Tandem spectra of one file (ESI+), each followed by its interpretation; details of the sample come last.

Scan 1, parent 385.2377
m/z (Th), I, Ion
57.070, 34.1, C4H9+
59.061, 4.4, 
80.948, 17.0, 
82.945, 6.8, 
105.070, 6.9, C8H9+
119.086, 63.2, C9H11+
123.117, 7.0, C9H15+
133.101, 10.5, C10H13+
145.101, 10.4, C11H13+
163.112, 23.7, C11H15O+
177.128, 7.6, C12H17O+
187.149, 12.7, C14H19+
203.144, 13.5, C14H19O+
207.138, 7.1, C13H19O2+
221.154, 14.1, C14H21O2+
255.103, 4.3, C16H15O3+
311.162, 14.2, 
326.150, 8.6, 
327.156, 16.9, 
328.189, 10.6, 
367.228, 17.0, C24H31O3+
385.238, 100.0, C24H33O4+ (precursor)
Assignment: Composition C24H33O4+; not identified further. tR 4.6 min.

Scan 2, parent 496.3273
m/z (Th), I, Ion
57.070, 100.0, C4H9+
179.107, 10.1, C11H15O2+
187.112, 6.3, C13H15O+
205.123, 27.1, C13H17O2+
215.107, 10.5, C14H15O2+
221.117, 4.3, C13H17O3+
233.118, 19.5, C14H17O3+
243.175, 6.4, C17H23O+
261.113, 19.7, C15H17O4+
261.185, 4.8, C17H25O2+
263.165, 4.5, C16H23O3+
271.169, 18.7, C18H23O2+
289.180, 26.3, C18H25O3+
291.159, 7.2, C17H23O4+
299.164, 4.9, 
317.175, 16.5, 
319.154, 5.6, 
335.187, 9.6, C19H27O5+
373.239, 4.4, 
375.217, 7.8, 
377.197, 4.3, 
447.346, 5.7, 
Assignment: C27H46NO7+; most likely C27H42O7 as [M+NH4]+. No structure assigned. tR 4.6 min.

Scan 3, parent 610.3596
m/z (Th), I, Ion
57.070, 100.0, C4H9+
69.070, 9.4, C5H9+
205.123, 16.9, C13H17O2+
217.123, 4.0, 
221.117, 5.0, C13H17O3+
233.117, 3.5, 
245.117, 40.4, C15H17O3+
273.185, 3.1, 
277.180, 13.8, C17H25O3+
289.180, 12.1, C18H25O3+
291.158, 3.1, 
299.164, 6.4, C19H23O3+
301.180, 67.6, C19H25O3+
302.183, 5.5, 
317.175, 11.6, C19H25O4+
329.175, 4.0, 
359.222, 4.2, C22H31O4+
385.238, 9.4, C24H33O4+
403.249, 8.3, C24H35O5+
413.232, 4.2, 
515.301, 14.5, C30H43O7+
533.312, 7.1, C30H45O8+
Assignment: C32H52NO10+; most likely C32H48O10 as [M+NH4]+. No structure assigned. tR 4.7 min.

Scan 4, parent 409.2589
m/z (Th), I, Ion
57.070, 100.0, C4H9+
97.065, 4.8, C6H9O+
123.117, 9.4, C9H15+
127.076, 13.6, C7H11O2+
139.112, 4.8, C9H15O+
151.112, 6.0, C10H15O+
163.112, 5.6, C11H15O+
165.128, 19.0, C11H17O+
167.107, 12.3, C10H15O2+
169.123, 21.4, C10H17O2+
181.123, 6.6, C11H17O2+
183.138, 10.5, C11H19O2+
193.123, 5.8, C12H17O2+
211.133, 8.2, C12H19O3+
221.191, 7.5, C15H25O+
237.185, 8.4, C15H25O2+
249.185, 39.8, C16H25O2+
267.196, 32.3, C16H27O3+
363.254, 17.5, C22H35O4+
381.264, 51.9, C22H37O5+
382.269, 6.1, 
409.260, 9.2, C23H37O6+ (precursor)
Assignment: Composition C23H37O6+; not identified further. tR 4.7 min.

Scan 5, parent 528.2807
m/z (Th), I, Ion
57.070, 100.0, C4H9+
97.065, 3.1, 
191.107, 8.3, C12H15O2+
209.118, 12.9, C12H17O3+
247.170, 3.5, 
251.128, 8.2, C14H19O4+
265.180, 3.9, 
275.164, 26.5, C17H23O3+
293.175, 12.1, C17H25O4+
349.239, 7.5, C21H33O4+
405.228, 10.0, C23H33O6+
465.249, 37.0, C25H37O8+
466.252, 4.9, 
493.244, 9.6, C26H37O9+
Assignment: C26H42NO10+; most likely C26H38O10 as [M+NH4]+. No structure assigned. Likely class: Carboxylic acids and derivatives. tR 4.7 min.

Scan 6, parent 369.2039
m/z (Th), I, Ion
57.070, 30.1, C4H9+
71.086, 3.9, C5H11+
81.070, 1.7, C6H9+
89.060, 1.9, 
95.049, 1.4, C6H7O+
121.065, 4.1, C8H9O+
151.112, 6.5, C10H15O+
155.107, 1.6, C9H15O2+
165.092, 4.6, C10H13O2+
179.107, 1.4, C11H15O2+
207.102, 14.9, C12H15O3+
208.106, 3.4, 
227.128, 6.7, C12H19O4+
235.170, 3.7, C15H23O2+
291.159, 8.8, C17H23O4+
292.163, 3.8, 
307.263, 2.0, 
312.133, 12.4, C17H21NaO4+•
313.141, 9.0, C17H22NaO4+
324.290, 1.6, 
335.258, 6.4, 
369.204, 100.0, C21H30NaO4+ (precursor)
Assignment: C21H30NaO4+; most likely C21H30O4 as [M+Na]+. No structure assigned. tR 4.8 min.

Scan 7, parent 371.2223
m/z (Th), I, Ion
57.070, 6.5, C4H9+
71.086, 2.4, C5H11+
85.101, 1.5, C6H13+
89.060, 1.6, 
121.065, 3.1, C8H9O+
151.112, 3.3, C10H15O+
165.091, 2.1, C10H13O2+
227.128, 3.1, C12H19O4+
241.086, 2.2, C15H13O3+
259.097, 4.0, C15H15O4+
272.104, 7.3, C16H16O4+•
286.156, 1.8, 
297.148, 4.1, C19H21O3+
299.128, 2.5, C18H19O4+
314.151, 9.3, C19H22O4+•
315.159, 22.1, C19H23O4+
316.163, 2.9, 
329.212, 1.4, C21H29O3+
338.188, 2.5, C22H26O3+•
343.228, 2.0, C22H31O3+
353.212, 10.6, C23H29O3+
371.223, 100.0, C23H31O4+ (precursor)
Assignment: Composition C23H31O4+; not identified further. tR 4.8 min.

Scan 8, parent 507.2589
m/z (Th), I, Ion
57.070, 100.0, C4H9+
233.117, 8.3, C14H17O3+
235.097, 5.8, C13H15O4+
261.112, 3.7, 
275.165, 4.8, C17H23O3+
289.180, 18.9, C18H25O3+
291.159, 25.7, C17H23O4+
307.188, 3.0, 
317.175, 20.8, C19H25O4+
319.154, 20.2, C18H23O5+
333.170, 3.6, 
335.186, 8.2, C19H27O5+
345.170, 7.4, C20H25O5+
377.196, 3.5, 
385.200, 3.9, 
401.234, 4.6, C24H33O5+
403.211, 26.4, C23H31O6+
405.191, 16.1, C22H29O7+
429.227, 4.1, C25H33O6+
467.278, 10.9, 
507.261, 10.8, C27H39O9+ (precursor)
Assignment: Tentative composition C27H39O9+. tR 4.8 min.

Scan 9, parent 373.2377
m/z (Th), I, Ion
57.070, 80.6, C4H9+
205.123, 5.4, C13H17O2+
271.169, 15.3, C18H23O2+
289.180, 100.0, C18H25O3+
290.183, 8.3, 
316.191, 3.4, 
373.237, 38.0, C23H33O4+ (precursor)
Assignment: Tentative composition C23H33O4+. tR 5.0 min.

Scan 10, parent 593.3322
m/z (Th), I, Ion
57.070, 100.0, C4H9+
179.107, 10.3, C11H15O2+
189.128, 9.6, C13H17O+
217.123, 27.1, C14H17O2+
245.118, 15.6, C15H17O3+
263.164, 11.1, C16H23O3+
273.185, 19.9, C18H25O2+
301.179, 37.0, C19H25O3+
319.189, 6.4, C19H27O4+
385.238, 3.8, 
Assignment: Composition C32H49O10+; not identified further. tR 5.0 min.

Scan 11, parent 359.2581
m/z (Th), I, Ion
57.070, 31.9, C4H9+
125.096, 5.1, 
145.065, 2.2, C10H9O+
153.091, 7.8, 
163.076, 9.0, C10H11O2+
163.112, 2.2, C11H15O+
191.070, 11.8, C11H11O3+
201.127, 2.0, C14H17O+
219.138, 2.6, C14H19O2+
229.123, 2.8, C15H17O2+
247.133, 28.5, C15H19O3+
248.138, 2.4, 
303.195, 53.4, C19H27O3+
304.199, 5.2, 
343.192, 2.2, 
359.259, 100.0, C23H35O3+ (precursor)
Assignment: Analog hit: a known compound | CC(C)(C)c1cc(C=C2CCOC2=O)cc(C(C)(C)C)c1O | [M+H]+ | delta +56.0626 | +C4H8. That gives C23H34O3 ([M+H]+). The link is tentative. tR 5.1 min.

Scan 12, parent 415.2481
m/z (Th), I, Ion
57.070, 16.4, C4H9+
203.070, 4.4, C12H11O3+
245.081, 4.6, C14H13O4+
257.117, 4.3, C16H17O3+
259.133, 9.7, C16H19O3+
285.112, 5.5, C17H17O4+
299.164, 9.5, C19H23O3+
301.143, 100.0, C18H21O4+
302.146, 9.2, 
313.177, 3.2, 
357.207, 92.8, C22H29O4+
358.210, 10.2, 
415.247, 4.3, C25H35O5+ (precursor)
Assignment: Tentative composition C25H35O5+. tR 5.1 min.

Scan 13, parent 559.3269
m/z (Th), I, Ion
57.070, 100.0, C4H9+
201.127, 4.6, C14H17O+
211.113, 4.1, C15H15O+
229.123, 7.1, C15H17O2+
267.174, 3.7, 
285.185, 12.5, C19H25O2+
287.164, 4.2, C18H23O3+
301.179, 8.4, C19H25O3+
313.179, 11.0, C20H25O3+
325.180, 27.1, C21H25O3+
331.191, 4.0, C20H27O4+
343.228, 7.7, C22H31O3+
357.244, 7.8, C23H33O3+
369.242, 10.4, C24H33O3+
381.243, 28.0, C25H33O3+
385.237, 4.0, 
399.253, 9.3, C25H35O4+
427.285, 16.0, C27H39O4+
471.312, 8.7, C29H43O5+
531.331, 23.4, C31H47O7+
532.336, 3.7, 
559.329, 3.8, C32H47O8+ (precursor)
Assignment: Composition C32H47O8+; not identified further. Likely class: Prenol lipids. tR 5.1 min.

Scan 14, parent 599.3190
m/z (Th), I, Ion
57.070, 100.0, C4H9+
217.123, 15.3, C14H17O2+
245.118, 36.7, C15H17O3+
263.128, 60.9, C15H19O4+
273.184, 21.1, 
275.164, 15.0, C17H23O3+
283.094, 17.9, C15H16NaO4+
291.123, 8.5, C16H19O5+
295.167, 14.8, C18H24NaO2+
301.179, 94.9, 
302.183, 9.7, 
311.162, 14.5, C18H24NaO3+
323.162, 18.2, C19H24NaO3+
339.157, 12.1, C19H24NaO4+
341.173, 20.0, C19H26NaO4+
347.186, 12.4, C20H27O5+
371.183, 25.4, C20H28NaO5+
381.239, 7.5, C23H34NaO3+
399.178, 19.5, C21H28NaO6+
425.231, 33.2, 
539.298, 41.7, C30H44NaO7+
599.320, 46.1, C32H48NaO9+ (precursor)
Assignment: C32H48NaO9+; most likely C32H48O9 as [M+Na]+. No structure assigned. tR 5.1 min.

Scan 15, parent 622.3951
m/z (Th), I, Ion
57.070, 100.0, C4H9+
62.982, 40.3, 
104.992, 30.4, 
245.117, 11.6, C15H17O3+
263.128, 7.0, C15H19O4+
295.166, 39.1, 
296.170, 15.4, 
301.180, 84.1, C19H25O3+
302.183, 13.1, 
305.077, 6.8, 
313.179, 12.4, C20H25O3+
315.159, 12.6, C19H23O4+
323.161, 17.8, 
343.228, 5.3, C22H31O3+
347.187, 5.5, C20H27O5+
350.149, 10.4, 
369.242, 5.6, C24H33O3+
425.229, 11.1, 
426.232, 6.9, 
471.310, 5.9, C29H43O5+
492.401, 11.9, 
531.333, 23.0, C31H47O7+
Assignment: C34H56NO9+; most likely C34H52O9 as [M+NH4]+. No structure assigned. Likely class: Prenol lipids. tR 5.1 min.

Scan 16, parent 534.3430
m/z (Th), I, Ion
57.070, 22.7, C4H9+
149.096, 3.6, 
189.091, 6.7, C12H13O2+
194.094, 6.6, 
203.070, 52.1, C12H11O3+
229.123, 3.5, 
245.154, 16.2, C16H21O2+
257.117, 4.1, C16H17O3+
259.133, 56.6, C16H19O3+
260.137, 3.7, 
275.128, 5.1, C16H19O4+
285.112, 4.6, C17H17O4+
285.184, 3.5, 
303.123, 5.1, C17H19O5+
313.179, 10.9, C20H25O3+
315.195, 4.4, C20H27O3+
331.190, 16.2, C20H27O4+
341.176, 7.4, 
345.207, 4.1, C21H29O4+
359.186, 4.1, C21H27O5+
415.249, 100.0, C25H35O5+
416.252, 12.7, 
Assignment: C30H48NO7+; most likely C30H44O7 as [M+NH4]+. No structure assigned. tR 5.2 min.

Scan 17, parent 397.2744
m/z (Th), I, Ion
57.070, 100.0, C4H9+
67.055, 4.9, C5H7+
69.070, 5.8, C5H9+
80.948, 13.5, 
81.070, 14.8, C6H9+
83.086, 13.5, C6H11+
95.086, 15.9, C7H11+
97.102, 13.4, C7H13+
109.101, 15.7, C8H13+
123.117, 4.2, C9H15+
149.133, 6.5, C11H17+
151.149, 5.2, C11H19+
179.106, 4.2, C11H15O2+
184.890, 13.7, 
195.139, 6.7, C12H19O2+
255.138, 15.6, C17H19O2+
311.201, 66.5, C21H27O2+
312.201, 4.1, 
335.294, 29.2, 
341.174, 5.2, 
352.322, 11.9, 
397.275, 29.7, C26H37O3+ (precursor)
Assignment: Composition C26H37O3+; not identified further. tR 5.2 min.

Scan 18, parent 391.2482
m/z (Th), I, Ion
57.070, 47.8, C4H9+
71.086, 15.8, C5H11+
97.065, 4.4, C6H9O+
109.065, 7.0, C7H9O+
127.076, 4.6, C7H11O2+
135.044, 20.1, C8H7O2+
149.024, 100.0, C8H5O3+
149.096, 5.4, C10H13O+
150.027, 4.4, 
163.113, 6.5, C11H15O+
167.034, 9.6, C8H7O4+
169.086, 7.0, C9H13O3+
175.076, 12.4, C11H11O2+
191.107, 57.3, C12H15O2+
192.110, 4.8, 
203.144, 5.6, C14H19O+
219.103, 5.3, C13H15O3+
231.138, 31.9, C15H19O2+
233.154, 5.2, C15H21O2+
247.169, 40.8, C16H23O2+
359.223, 4.4, C22H31O4+
391.248, 47.2, C23H35O5+ (precursor)
Assignment: C23H35O5+; most likely C23H34O5 as [M+H]+. No structure assigned. tR 5.2 min.

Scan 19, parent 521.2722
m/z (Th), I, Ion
57.070, 56.4, C4H9+
59.061, 5.3, 
95.049, 6.3, C6H7O+
127.075, 7.9, C7H11O2+
149.057, 4.0, C7H10NaO2+
155.070, 8.3, C8H11O3+
197.118, 2.1, 
205.048, 2.0, 
209.118, 8.1, C12H17O3+
211.133, 5.4, C12H19O3+
233.115, 5.0, C12H18NaO3+
233.190, 5.0, C16H25O+
263.125, 8.9, C13H20NaO4+
311.185, 4.0, 
323.185, 6.3, 
335.183, 33.7, C17H28NaO5+
336.186, 2.0, 
417.227, 4.1, 
439.272, 2.2, 
461.252, 28.0, C24H38NaO7+
462.256, 2.0, 
521.271, 100.0, C26H42NaO9+ (precursor)
Assignment: C26H42NaO9+; most likely C26H42O9 as [M+Na]+. No structure assigned. tR 5.2 min.

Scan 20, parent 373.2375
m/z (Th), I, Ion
57.070, 100.0, C4H9+
205.123, 9.3, C13H17O2+
233.118, 8.8, C14H17O3+
261.185, 3.1, 
271.169, 3.3, 
289.180, 13.2, C18H25O3+
316.199, 3.2, 
317.174, 20.1, C19H25O4+
373.237, 9.2, C23H33O4+ (precursor)
Assignment: Composition C23H33O4+; not identified further. tR 5.3 min.

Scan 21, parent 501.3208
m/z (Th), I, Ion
57.070, 100.0, C4H9+
80.948, 9.6, 
97.065, 3.3, 
183.139, 15.8, C11H19O2+
193.123, 3.2, 
221.154, 3.0, 
245.154, 3.8, 
263.164, 7.9, C16H23O3+
287.127, 4.2, C17H19O4+
343.226, 8.2, C22H31O3+
379.263, 3.6, 
417.263, 3.7, 
455.314, 6.7, C29H43O4+
501.327, 3.0, C30H45O6+ (precursor)
Assignment: Composition C30H45O6+; not identified further. tR 5.3 min.

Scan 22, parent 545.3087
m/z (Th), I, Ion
57.070, 25.6, C4H9+
193.122, 6.1, C12H17O2+
234.087, 17.1, C11H15NaO4+•
249.185, 10.1, C16H25O2+
252.097, 7.7, 
259.170, 7.6, C17H23O2+
263.127, 6.5, 
289.177, 6.0, C16H26NaO3+
313.104, 35.4, C16H18NaO5+
344.161, 8.1, 
369.168, 100.0, C20H26NaO5+
370.172, 12.8, 
373.235, 18.4, C21H34NaO4+
401.230, 5.7, C22H34NaO5+
415.173, 26.0, C21H28NaO7+
429.226, 9.8, C23H34NaO6+
471.235, 22.8, C25H36NaO7+
485.288, 76.7, C27H42NaO6+
486.292, 10.3, 
489.246, 73.4, C25H38NaO8+
490.249, 10.3, 
545.309, 64.3, C29H46NaO8+ (precursor)
Assignment: C29H46NaO8+; most likely C29H46O8 as [M+Na]+. No structure assigned. tR 5.4 min.

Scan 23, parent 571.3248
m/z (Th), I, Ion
57.070, 26.5, C4H9+
143.070, 4.3, C7H11O3+
150.104, 4.6, 
167.068, 7.4, C7H12NaO3+
190.097, 33.7, 
205.122, 6.3, C13H17O2+
247.134, 3.6, 
341.173, 4.7, C19H26NaO4+
342.181, 7.8, 
371.182, 5.9, C20H28NaO5+
387.253, 10.5, 
409.234, 4.0, 
427.246, 100.0, C24H36NaO5+
428.249, 13.5, 
511.303, 62.7, C29H44NaO6+
512.306, 10.2, 
571.325, 22.1, C31H48NaO8+ (precursor)
Assignment: C31H48NaO8+; most likely C31H48O8 as [M+Na]+. No structure assigned. tR 5.5 min.

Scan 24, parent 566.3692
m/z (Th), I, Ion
57.070, 86.2, C4H9+
229.123, 11.6, C15H17O2+
247.133, 17.4, C15H19O3+
257.117, 8.3, C16H17O3+
277.180, 5.5, C17H25O3+
285.185, 3.7, 
303.196, 10.3, C19H27O3+
313.179, 19.4, 
331.191, 3.2, 
369.244, 7.0, 
387.254, 100.0, C24H35O4+
388.256, 11.6, 
447.347, 3.4, 
Assignment: C31H52NO8+; most likely C31H48O8 as [M+NH4]+. No structure assigned. Another ion of the same compound would help confirm this. tR 5.5 min.

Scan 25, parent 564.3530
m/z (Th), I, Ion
57.070, 100.0, C4H9+
69.071, 3.9, 
139.076, 5.3, C8H11O2+
179.107, 7.1, C11H15O2+
233.117, 12.3, C14H17O3+
233.190, 7.9, C16H25O+
234.194, 8.3, 
263.129, 4.1, C15H19O4+
263.163, 6.8, 
273.185, 13.2, C18H25O2+
289.181, 3.8, 
301.181, 4.3, C19H25O3+
317.175, 42.5, C19H25O4+
318.180, 6.3, 
319.191, 6.3, C19H27O4+
329.176, 3.7, 
347.186, 60.3, C20H27O5+
348.191, 5.8, 
403.249, 6.1, C24H35O5+
431.242, 9.5, C25H35O6+
447.348, 3.8, 
Assignment: C31H50NO8+; most likely C31H46O8 as [M+NH4]+. No structure assigned. tR 5.5 min.

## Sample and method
Source given for the study: environmental samples
Mass spectrometer: Q Exactive
Preparation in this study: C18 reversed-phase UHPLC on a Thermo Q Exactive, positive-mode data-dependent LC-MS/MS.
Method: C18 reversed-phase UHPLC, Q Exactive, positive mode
Data set: EMP 500 Metabolomics
Tags: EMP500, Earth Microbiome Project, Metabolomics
